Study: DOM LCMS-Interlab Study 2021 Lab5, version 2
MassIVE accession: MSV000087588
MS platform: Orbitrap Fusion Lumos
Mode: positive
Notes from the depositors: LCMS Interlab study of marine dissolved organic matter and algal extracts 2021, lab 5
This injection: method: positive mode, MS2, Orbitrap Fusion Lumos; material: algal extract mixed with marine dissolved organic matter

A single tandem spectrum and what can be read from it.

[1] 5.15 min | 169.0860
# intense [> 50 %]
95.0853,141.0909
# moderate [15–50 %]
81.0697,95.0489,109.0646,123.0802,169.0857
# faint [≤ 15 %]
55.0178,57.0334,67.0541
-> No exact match. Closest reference: 4-hydroxyphenylacetic acid, O=C(O)Cc1ccc(O)cc1 ([M+H]+ 153.0546), shifted by +16.0313 (+CH4). Formula C9H12O3, [M+H]+. The link is tentative.
Peak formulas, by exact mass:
- m/z 57.0334 C3H5O+
- m/z 81.0697 C6H9+ (loss of C3H4O3)
- m/z 95.0489 C6H7O+ (loss of C3H6O2)
- m/z 95.0853 C7H11+ (loss of C2H2O3)
- m/z 123.0802 C8H11O+ (loss of CH2O2)
- m/z 141.0909 C8H13O2+ (loss of CO)
- m/z 169.0857 precursor
